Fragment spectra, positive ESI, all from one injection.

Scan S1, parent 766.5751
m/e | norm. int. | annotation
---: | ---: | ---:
132.067 | 8.4 | C5H10NO3+
153.058 | 5.6 | 
168.080 | 10.1 | C5H15NO3P+
184.074 | 100.0 | 
185.076 | 8.3 | 
359.261 | 5.6 | 
477.317 | 20.6 | C28H46O4P+
479.330 | 5.6 | C28H48O4P+
502.298 | 6.2 | C25H45NO7P+
577.553 | 5.7 | 
763.463 | 9.8 | 
764.464 | 10.6 | 
764.552 | 8.6 | 
766.577 | 23.8 | C44H81NO7P+ precursor
Assignment: Ion formula C44H81NO7P+; adduct and structure open. Likely class: Glycerophospholipids. Observed at 619 s.

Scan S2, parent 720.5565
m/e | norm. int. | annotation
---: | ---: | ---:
121.099 | 8.8 | 
184.074 | 100.0 | 
300.290 | 10.8 | C18H38NO2+
333.170 | 13.7 | 
439.234 | 10.2 | 
522.476 | 10.2 | 
540.500 | 18.2 | C33H66NO4+
541.499 | 8.2 | C37H65O2+
558.509 | 45.1 | C33H68NO5+
559.510 | 11.2 | 
575.496 | 12.5 | 
577.507 | 10.0 | 
718.575 | 13.0 | 
720.553 | 25.5 | C39H79NO8P+ precursor
Assignment: PC 31:0, C39H78NO8P, [M+H]+; phosphatidylcholine by its class-specific fragments. Observed at 623 s.

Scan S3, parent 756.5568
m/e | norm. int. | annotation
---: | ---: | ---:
168.083 | 3.5 | 
184.074 | 18.8 | 
185.085 | 2.6 | 
203.049 | 2.8 | 
316.147 | 2.4 | 
337.108 | 3.6 | 
503.336 | 2.6 | 
577.501 | 2.6 | 
594.500 | 3.2 | C36H69NO3P+
752.604 | 2.8 | 
754.516 | 2.7 | 
754.536 | 3.5 | 
754.569 | 5.5 | 
756.559 | 100.0 | C42H79NO8P+ precursor
Assignment: [M+H]+ of PC 34:3, C42H78NO8P (rule-based lipid annotation). Only the total of carbons and double bonds is known. Observed at 650 s.

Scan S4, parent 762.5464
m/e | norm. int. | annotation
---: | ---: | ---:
125.001 | 7.4 | C2H6O4P+
145.103 | 7.3 | 
168.087 | 8.9 | 
169.085 | 7.2 | C9H13O3+
184.074 | 100.0 | 
185.075 | 8.5 | 
247.105 | 7.2 | 
346.167 | 8.0 | 
420.235 | 11.7 | 
533.368 | 8.2 | 
598.542 | 9.3 | 
599.545 | 9.1 | 
705.544 | 7.8 | 
762.549 | 82.2 | C44H77NO7P+ precursor
Assignment: ether phosphatidylcholine; PC O-36:7; C44H76NO7P; [M+H]+. Observed at 660 s.

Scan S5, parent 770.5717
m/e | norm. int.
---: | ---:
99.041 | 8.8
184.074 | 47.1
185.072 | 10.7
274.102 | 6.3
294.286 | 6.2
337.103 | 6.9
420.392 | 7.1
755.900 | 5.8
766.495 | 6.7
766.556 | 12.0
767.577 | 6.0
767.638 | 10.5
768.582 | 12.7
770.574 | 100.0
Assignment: Formula only (level 4): ion C43H81NO8P+; adduct uncertain. Observed at 668 s.

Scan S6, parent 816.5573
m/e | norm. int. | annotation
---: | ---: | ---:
184.073 | 28.0 | 
259.097 | 15.9 | C15H15O4+
277.107 | 18.5 | 
287.104 | 18.2 | C13H20O5P+
288.159 | 13.8 | 
305.103 | 26.4 | 
323.112 | 39.0 | 
362.152 | 13.8 | 
587.352 | 14.1 | C34H52O6P+
704.441 | 13.5 | 
759.507 | 33.0 | 
813.564 | 13.5 | 
814.558 | 54.4 | 
816.561 | 100.0 | 
Assignment: Formula only (level 4): ion C47H79NO8P+; adduct uncertain. Observed at 678 s.

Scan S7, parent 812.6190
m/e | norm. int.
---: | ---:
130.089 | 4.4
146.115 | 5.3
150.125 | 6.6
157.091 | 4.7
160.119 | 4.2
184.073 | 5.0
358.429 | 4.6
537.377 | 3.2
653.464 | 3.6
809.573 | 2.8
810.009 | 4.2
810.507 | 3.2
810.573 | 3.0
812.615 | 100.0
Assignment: Level 3: PC 38:3 | C46H86NO8P | [M+H]+. Observed at 769 s.

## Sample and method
Organism or sample type: Tunicata
MS platform: Bruker Maxis qTOF
Preparation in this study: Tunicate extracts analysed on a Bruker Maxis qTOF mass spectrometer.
Setting: South Africa marine collection
Method: Bruker Maxis qTOF
Material: tunicate extract
Data set: South African Tunicate Collection
Repository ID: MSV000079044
